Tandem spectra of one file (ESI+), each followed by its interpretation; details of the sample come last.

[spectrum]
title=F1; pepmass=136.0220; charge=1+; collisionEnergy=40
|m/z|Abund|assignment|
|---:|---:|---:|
|95.0495|10||
|108.0812|10||
|109.0110|73|C6H5S+ (loss of HCN)|
|136.0220|999|C7H6NS+ precursor|
-> Ion formula C7H6NS+; adduct and structure open. Retention time: 23.0 min.

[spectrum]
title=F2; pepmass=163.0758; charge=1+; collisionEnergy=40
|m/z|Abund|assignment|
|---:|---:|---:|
|55.0546|55|C4H7+|
|57.0703|139||
|77.0387|35||
|79.0545|28||
|83.0863|26||
|89.0599|135||
|91.0543|29||
|95.0492|44|C6H7O+ (loss of C4H4O)|
|101.0962|37||
|105.0338|999|C7H5O+ (loss of C3H6O)|
|107.0702|26||
|107.0856|43|C8H11+ (loss of C2O2)|
|117.0699|36||
|121.1015|33||
|133.0281|31||
|135.0441|26||
|145.0651|59|C10H9O+ (loss of H2O)|
|163.0755|290|C10H11O2+ precursor|
-> Ion formula C10H11O2+; adduct and structure open. Retention time: 23.1 min.
Chance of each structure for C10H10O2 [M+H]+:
  Benzoylacetone, CC(=O)CC(=O)c1ccccc1 (48%)
  Allyl benzoate, C=CCOC(=O)c1ccccc1 (10%)
  something else (42%)

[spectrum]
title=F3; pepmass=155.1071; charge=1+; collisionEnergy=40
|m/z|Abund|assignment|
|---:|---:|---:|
|55.0547|308|C4H7+|
|67.0545|999|C5H7+ (loss of C4H8O2)|
|71.0494|133|C4H7O+ (loss of C5H8O)|
|81.0702|343|C6H9+ (loss of C3H6O2)|
|83.0494|446|C5H7O+ (loss of C4H8O)|
|85.0649|154|C5H9O+ (loss of C4H6O)|
|91.0545|131|C7H7+ (loss of C2H8O2)|
|93.0702|123|C7H9+ (loss of C2H6O2)|
|95.0857|303|C7H11+ (loss of C2H4O2)|
|98.9844|171||
|99.0445|251|C5H7O2+ (loss of C4H8)|
|109.1017|687|C8H13+ (loss of CH2O2)|
|111.0442|314|C6H7O2+ (loss of C3H8)|
|113.0600|333|C6H9O2+ (loss of C3H6)|
|114.0917|685||
|127.0759|266|C7H11O2+ (loss of C2H4)|
|137.0964|156|C9H13O+ (loss of H2O)|
|155.1062|265|C9H15O2+ precursor|
-> Ion formula C9H15O2+; adduct and structure open. Retention time: 23.1 min.

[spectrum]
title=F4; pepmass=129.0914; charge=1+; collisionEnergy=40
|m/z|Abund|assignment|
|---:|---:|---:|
|69.0702|999|C5H9+ (loss of C2H4O2)|
|111.0555|714||
-> Ion formula C7H13O2+; adduct and structure open. Retention time: 23.0 min.
Chance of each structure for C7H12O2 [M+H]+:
  3-Methyl-3-butenyl acetate, C=C(C)CCOC(C)=O (8%)
  4-Penten-1-yl acetate, C=CCCCOC(C)=O (7%)
  (2-methylcyclopropyl)methyl acetate, CC(=O)OCC1CC1C (4%)
  something else (81%)

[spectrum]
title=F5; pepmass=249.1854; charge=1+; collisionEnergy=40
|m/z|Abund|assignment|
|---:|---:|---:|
|59.0495|45|C3H7O+|
|79.0546|36||
|81.0700|30||
|109.1020|30||
|117.0701|66|C9H9+|
|118.0778|131|C9H10+•|
|133.0655|149|C9H9O+|
|133.1016|44|C10H13+|
|150.0678|110|C9H10O2+•|
|160.1251|78||
|161.0965|999|C11H13O+ (loss of C5H12O)|
|176.1198|111|C12H16O+•|
|249.1862|225|C16H25O2+ precursor|
-> Ion formula C16H25O2+; adduct and structure open. Retention time: 23.0 min.

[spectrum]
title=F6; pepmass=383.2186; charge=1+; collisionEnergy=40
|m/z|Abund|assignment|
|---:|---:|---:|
|130.9949|49||
|145.0863|119|C7H13O3+|
|165.1396|275|C10H17N2+|
|193.1341|999|C11H17N2O+|
|313.1757|355|C15H25N2O5+ (loss of C4H6O)|
|327.0802|266||
|364.8625|113||
|365.2076|166|C19H29N2O5+ (loss of H2O)|
-> C19H31N2O6+ fits the precursor and fragments; [M+H]+ of C19H30N2O6. Structure not assigned. Retention time: 23.0 min.

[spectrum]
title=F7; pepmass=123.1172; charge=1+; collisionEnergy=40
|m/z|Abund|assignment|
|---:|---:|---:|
|64.9933|164||
|81.0701|999|C6H9+ (loss of C3H6)|
|95.0856|282|C7H11+ (loss of C2H4)|
|117.0165|187||
|123.1172|492|C9H15+ precursor|
-> Ion formula C9H15+; adduct and structure open. Retention time: 23.0 min.

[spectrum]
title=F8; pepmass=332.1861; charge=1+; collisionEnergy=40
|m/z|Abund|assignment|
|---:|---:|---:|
|58.0656|117|C3H8N+|
|91.0545|441|C7H7+|
|98.9845|96||
|105.0337|93|C7H5O+|
|105.0705|40|C8H9+|
|110.9001|41||
|117.0706|70|C9H9+|
|131.0859|179|C10H11+|
|149.0603|170|C9H9O2+|
|173.1327|61|C13H17+|
|174.0930|65||
|216.1395|228|C14H18NO+|
|240.2687|113||
|244.1336|999|C15H18NO2+ (loss of C4H8O2)|
|262.1445|51|C15H20NO3+ (loss of C4H6O)|
|314.1743|43||
-> Ion formula C19H26NO4+; adduct and structure open. Retention time: 23.1 min.

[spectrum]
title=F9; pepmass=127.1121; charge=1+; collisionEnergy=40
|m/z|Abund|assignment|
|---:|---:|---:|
|81.0700|999|C6H9+ (loss of C2H6O)|
|109.0656|698||
-> Ion formula C8H15O+; adduct and structure open. Retention time: 23.0 min.

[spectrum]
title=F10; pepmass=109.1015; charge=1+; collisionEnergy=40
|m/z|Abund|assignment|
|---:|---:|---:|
|55.0545|59|C4H7+ (loss of C4H6)|
|67.0545|872|C5H7+ (loss of C3H6)|
|69.0941|55||
|79.0544|82|C6H7+ (loss of C2H6)|
|81.0701|408|C6H9+ (loss of C2H4)|
|109.1016|999|C8H13+ precursor|
-> Ion formula C8H13+; adduct and structure open. Retention time: 23.1 min.

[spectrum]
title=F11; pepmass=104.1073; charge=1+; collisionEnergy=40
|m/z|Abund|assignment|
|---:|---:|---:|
|51.9897|55||
|60.0812|205|C3H10N+ (loss of C2H4O)|
|86.0604|123||
|104.1073|999|C5H14NO+ precursor|
-> Ion formula C5H14NO+; adduct and structure open. Class: Organonitrogen compounds. Retention time: 23.0 min.

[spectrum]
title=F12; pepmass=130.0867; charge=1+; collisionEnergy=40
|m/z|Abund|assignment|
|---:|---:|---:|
|57.0702|999|C4H9+ (loss of C2H3NO2)|
|74.0927|135||
|74.0966|836|C4H12N+ (loss of C2O2)|
|84.0442|122|C4H6NO+ (loss of C2H6O)|
-> Ion formula C6H12NO2+; adduct and structure open. Retention time: 23.1 min.

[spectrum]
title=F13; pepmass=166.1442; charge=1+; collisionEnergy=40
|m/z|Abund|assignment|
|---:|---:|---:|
|59.0495|256|C3H7O+|
|73.0650|999|C4H9O+ (loss of C3H11NO2)|
|75.0949|31||
|87.0443|65|C4H7O2+ (loss of C3H13NO)|
|95.0604|190||
|95.0859|47|C7H11+ (loss of H9NO3)|
|107.0209|38||
|107.0493|120||
|107.0850|58||
|115.9643|70||
|120.0807|155||
|124.0867|75||
|124.1123|128||
|149.0234|118||
|149.0963|47||
-> C7H20NO3+; most likely C7H16O3 as [M+NH4]+. No structure assigned. Class: Organooxygen compounds. Retention time: 23.0 min.
Chance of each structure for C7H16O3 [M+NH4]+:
  1-(1-methoxypropan-2-yloxy)propan-2-ol, COCC(C)OCC(C)O (14%)
  1-(2-methoxypropoxy)propan-2-ol, COC(C)COCC(C)O (4%)
  2-(1-methoxypropan-2-yloxy)propan-1-ol, COCC(C)OC(C)CO (4%)
  1-ethoxy-2-(2-methoxyethoxy)ethane, CCOCCOCCOC (3%)
  something else (75%)

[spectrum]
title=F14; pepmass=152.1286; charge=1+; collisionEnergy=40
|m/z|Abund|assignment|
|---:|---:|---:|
|59.0495|487|C3H7O+ (loss of C3H11NO2)|
|73.0650|999|C4H9O+ (loss of C2H9NO2)|
|89.0600|395|C4H9O2+ (loss of C2H9NO)|
|90.0634|138||
|117.0914|57|C6H13O2+ (loss of H2O + NH3)|
|124.0757|35||
|135.1021|313|C6H15O3+ (loss of NH3)|
-> C6H18NO3+; most likely C6H14O3 as [M+NH4]+. No structure assigned. Class: Organooxygen compounds. Retention time: 23.1 min.
Chance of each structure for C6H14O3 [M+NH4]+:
  2-(2-Ethoxyethoxy)ethanol, CCOCCOCCO (60%)
  something else (40%)

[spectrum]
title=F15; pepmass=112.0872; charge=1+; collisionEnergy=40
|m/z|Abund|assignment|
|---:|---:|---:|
|66.0578|225||
|70.0658|335|C4H8N+ (loss of CH2N2)|
|95.0607|999|C5H7N2+ (loss of NH3)|
|112.0869|554|C5H10N3+ precursor|
-> Ion formula C5H10N3+; adduct and structure open. May be an in-source fragment. Retention time: 23.0 min.

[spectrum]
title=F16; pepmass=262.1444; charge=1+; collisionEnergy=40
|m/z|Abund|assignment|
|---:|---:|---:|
|53.0266|37||
|69.0703|46|C5H9+|
|88.0396|56|C3H6NO2+|
|91.0544|229|C7H7+|
|100.0395|45|C4H6NO2+|
|112.0757|44|C6H10NO+|
|117.0699|54|C9H9+|
|131.0861|99|C10H11+|
|134.0043|47||
|184.0961|75||
|187.1110|69||
|188.1452|67||
|216.1396|243|C14H18NO+ (loss of CH2O2)|
|231.8389|43||
|244.1343|100|C15H18NO2+ (loss of H2O)|
|262.1458|999|C15H20NO3+ precursor|
-> C15H20NO3+; most likely C15H19NO3 as [M+H]+. No structure assigned. Retention time: 23.1 min.

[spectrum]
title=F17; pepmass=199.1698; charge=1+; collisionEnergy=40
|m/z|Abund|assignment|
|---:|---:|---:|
|55.0548|127|C4H7+|
|57.0702|52|C4H9+|
|67.0546|41|C5H7+|
|69.0702|999|C5H9+|
|71.0495|54|C4H7O+|
|74.0967|39||
|81.0698|39||
|83.0858|79|C6H11+|
|95.0855|41|C7H11+|
|107.0854|35||
|111.0442|105||
|111.1173|592|C8H15+ (loss of C4H8O2)|
|116.9623|42||
|121.1011|40|C9H13+ (loss of C3H10O2)|
|143.0861|43||
|153.0900|27||
|158.1544|126||
|199.1683|49|C12H23O2+ precursor|
-> Ion formula C12H23O2+; adduct and structure open. Retention time: 23.1 min.

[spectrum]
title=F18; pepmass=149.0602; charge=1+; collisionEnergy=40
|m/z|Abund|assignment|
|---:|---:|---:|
|65.0389|372|C5H5+ (loss of C4H4O2)|
|72.1035|36||
|93.0339|193|C6H5O+ (loss of C3H4O)|
|105.0337|91|C7H5O+ (loss of C2H4O)|
|111.0444|109|C6H7O2+ (loss of C3H2)|
|121.0287|999|C7H5O2+ (loss of C2H4)|
|121.0398|305||
|125.9931|34||
|149.0603|88|C9H9O2+ precursor|
-> Ion formula C9H9O2+; adduct and structure open. Retention time: 23.1 min.
Chance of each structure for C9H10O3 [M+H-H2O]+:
  Ethyl salicylate, CCOC(=O)c1ccccc1O (11%)
  2-Ethoxybenzoic acid, CCOc1ccccc1C(=O)O (3%)
  something else (86%)

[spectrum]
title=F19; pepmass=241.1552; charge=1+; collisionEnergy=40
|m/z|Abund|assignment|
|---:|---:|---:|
|57.0704|24||
|69.0703|23||
|71.0497|58|C4H7O+|
|81.0702|22||
|95.0858|24||
|109.0662|21||
|123.1173|23||
|125.1077|710|C7H13N2+|
|126.0920|134|C7H12NO+|
|168.1309|24||
|171.1134|999|C8H15N2O2+ (loss of C4H6O)|
|172.0988|50||
|185.1348|21||
|194.1375|28||
|195.1416|66||
|214.1344|33||
|223.1360|25||
|241.1565|788|C12H21N2O3+ precursor|
-> Ion formula C12H21N2O3+; adduct and structure open. Class: Carboxylic acids and derivatives. Retention time: 23.0 min.

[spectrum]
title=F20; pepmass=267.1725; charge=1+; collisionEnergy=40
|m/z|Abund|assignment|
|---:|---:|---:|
|57.0705|34||
|59.0812|19||
|95.0857|36||
|98.9845|999|H4O4P+|
|103.9683|21||
|112.0764|26||
|155.0471|100|C4H12O4P+|
|210.1399|22||
|211.1103|45|C8H20O4P+ (*OP(=O)(OCCCC)OCCCC)|
|220.2265|22||
|267.1725|41|C12H28O4P+ precursor|
-> C12H27O4P, seen as [M+H]+; assigned to Tributyl phosphate, CCCCOP(=O)(OCCCC)OCCCC. Class: Organic phosphoric acids and derivatives. Retention time: 23.1 min.
Chance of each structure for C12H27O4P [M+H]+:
  Tributyl phosphate, CCCCOP(=O)(OCCCC)OCCCC (91%)
  something else (9%)

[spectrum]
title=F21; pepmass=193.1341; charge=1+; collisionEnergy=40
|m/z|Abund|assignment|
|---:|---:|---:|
|56.0498|70|C3H6N+|
|59.0495|48|C3H7O+|
|72.0810|192|C4H10N+|
|82.0653|50|C5H8N+|
|97.0888|196||
|107.0857|71|C8H11+ (loss of C3H6N2O)|
|110.0603|137|C6H8NO+ (loss of C5H9N)|
|115.9646|99||
|123.0110|104||
|124.0762|61|C7H10NO+ (loss of C4H7N)|
|124.1127|122|C8H14N+ (loss of C3H3NO)|
|125.0839|105||
|147.0809|67|C10H11O+ (loss of CH6N2)|
|148.1124|125|C10H14N+ (loss of CH3NO)|
|149.0967|81|C10H13O+ (loss of CH4N2)|
|165.1391|598|C10H17N2+ (loss of CO)|
|176.1081|89|C11H14NO+ (loss of NH3)|
|193.1344|999|C11H17N2O+ precursor|
-> Ion formula C11H17N2O+; adduct and structure open. Retention time: 23.0 min.

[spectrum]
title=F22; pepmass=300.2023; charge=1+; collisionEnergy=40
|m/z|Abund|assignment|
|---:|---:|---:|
|53.0128|72||
|65.9191|78||
|89.0600|985|C4H9O2+|
|110.0601|124||
|124.0764|100||
|133.0865|538|C6H13O3+|
|143.0713|143|C7H11O3+|
|152.1079|336|C9H14NO+|
|177.1133|204||
|198.1141|173||
|272.1505|260||
|283.1760|999|C12H27O7+ (loss of NH3)|
-> Ion formula C12H30NO7+; adduct and structure open. Class: Organooxygen compounds. Retention time: 23.0 min.

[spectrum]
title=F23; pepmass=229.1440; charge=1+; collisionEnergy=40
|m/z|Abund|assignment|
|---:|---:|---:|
|57.0703|235|C4H9+|
|67.0547|71|C5H7+|
|81.0699|176|C6H9+|
|91.0903|62||
|95.0860|163|C7H11+|
|99.0080|999|C4H3O3+|
|109.1017|118|C8H13+|
|117.0188|183|C4H5O4+|
|194.1178|161||
|211.1158|82||
-> C12H21O4+; most likely C12H20O4 as [M+H]+. No structure assigned. Class: Fatty Acyls. Retention time: 23.0 min.
Chance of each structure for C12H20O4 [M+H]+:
  bis(2-methylpropyl) (E)-but-2-enedioate, CC(C)COC(=O)C=CC(=O)OCC(C)C (19%)
  Dibutyl maleate, CCCCOC(=O)C=CC(=O)OCCCC (10%)
  bis(2-methylpropyl) 2-methylidenepropanedioate, C=C(C(=O)OCC(C)C)C(=O)OCC(C)C (4%)
  something else (67%)

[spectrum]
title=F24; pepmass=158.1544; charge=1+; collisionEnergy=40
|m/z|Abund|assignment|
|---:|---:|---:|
|57.0703|90|C4H9+|
|58.0655|68|C3H8N+|
|69.0337|17|C4H5O+ (loss of C5H15N)|
|75.9356|29||
|84.0810|28|C5H10N+ (loss of C4H10O)|
|85.0650|16|C5H9O+ (loss of C4H11N)|
|89.9100|8||
|95.0859|46|C7H11+ (loss of C2H9NO)|
|102.0917|253|C5H12NO+ (loss of C4H8)|
|110.0008|9||
|112.0761|159||
|114.1273|14|C7H16N+ (loss of C2H4O)|
|116.1071|11|C6H14NO+ (loss of C3H6)|
|116.9625|41||
|134.9729|30||
|140.0712|26||
|146.1152|9||
|158.1545|999|C9H20NO+ precursor|
-> Ion formula C9H20NO+; adduct and structure open. Retention time: 23.1 min.

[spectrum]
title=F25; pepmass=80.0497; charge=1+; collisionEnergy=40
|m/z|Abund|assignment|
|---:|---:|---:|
|53.0390|22|C4H5+ (loss of HCN)|
|53.9820|7||
|80.0497|999|C5H6N+ precursor|
-> Ion formula C5H6N+; adduct and structure open. Retention time: 23.0 min.

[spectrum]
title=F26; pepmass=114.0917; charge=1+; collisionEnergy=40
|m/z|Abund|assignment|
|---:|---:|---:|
|69.0702|307|C5H9+ (loss of CH3NO)|
|70.0654|118|C4H8N+ (loss of C2H4O)|
|70.0736|176||
|72.0810|659|C4H10N+ (loss of C2H2O)|
|73.0650|107|C4H9O+ (loss of C2H3N)|
|80.0577|212||
|97.0845|251||
|98.0605|999|C5H8NO+ (loss of CH4)|
-> C6H12NO+; most likely C6H11NO as [M+H]+. No structure assigned. Retention time: 23.0 min.
Chance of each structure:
  Caprolactam, OC1=NCCCCC1 as [M+H]+ (28%)
  beta-Homovaline, CC(C)C(N)CC(=O)O as [M+H-H2O]+ (7%)
  something else (65%)

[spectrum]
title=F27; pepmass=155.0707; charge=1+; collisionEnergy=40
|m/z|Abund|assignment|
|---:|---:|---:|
|55.0546|205|C4H7+|
|67.0545|665|C5H7+ (loss of C3H4O3)|
|69.0703|126|C5H9+ (loss of C3H2O3)|
|81.0700|234|C6H9+ (loss of C2H2O3)|
|83.0493|325|C5H7O+ (loss of C3H4O2)|
|85.0652|83|C5H9O+ (loss of C3H2O2)|
|93.0704|77|C7H9+ (loss of CH2O3)|
|95.0858|251||
|98.9847|113||
|99.0443|152|C5H7O2+ (loss of C3H4O)|
|109.0651|80|C7H9O+ (loss of CH2O2)|
|109.1016|471||
|111.0444|202|C6H7O2+ (loss of C2H4O)|
|113.0597|198|C6H9O2+ (loss of C2H2O)|
|114.0915|394||
|127.0759|153|C7H11O2+ (loss of CO)|
|137.0968|78||
|155.0707|999|C8H11O3+ precursor|
-> Ion formula C8H11O3+; adduct and structure open. May be an in-source fragment. Retention time: 23.0 min.

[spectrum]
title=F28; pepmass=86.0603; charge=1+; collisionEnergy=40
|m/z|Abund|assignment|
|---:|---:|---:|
|58.0654|12|C3H8N+ (loss of CO)|
|69.0337|39|C4H5O+ (loss of NH3)|
|71.0731|30||
|86.0603|999|C4H8NO+ precursor|
-> Ion formula C4H8NO+; adduct and structure open. May be an in-source fragment. Retention time: 23.1 min.

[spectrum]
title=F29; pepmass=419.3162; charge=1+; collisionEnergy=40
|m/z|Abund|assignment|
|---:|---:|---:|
|57.0702|436|C4H9+|
|71.0858|737|C5H11+|
|72.9288|48||
|85.1015|470|C6H13+|
|127.1484|96|C9H19+|
|149.0237|999|C8H5O3+|
|289.6878|49||
-> Ion formula C26H43O4+; adduct and structure open. Class: Benzene and substituted derivatives. Retention time: 23.0 min.

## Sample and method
Instrument: Thermo Q Exactive HF-X Orbitrap
Sample: run type: pooled QC; method: positive ion data-dependent MS/MS; material: Blood (serum); chromatography: HILIC; SeQuant ZIC- pHILIC (150 x 2.1mm,5um)
Study: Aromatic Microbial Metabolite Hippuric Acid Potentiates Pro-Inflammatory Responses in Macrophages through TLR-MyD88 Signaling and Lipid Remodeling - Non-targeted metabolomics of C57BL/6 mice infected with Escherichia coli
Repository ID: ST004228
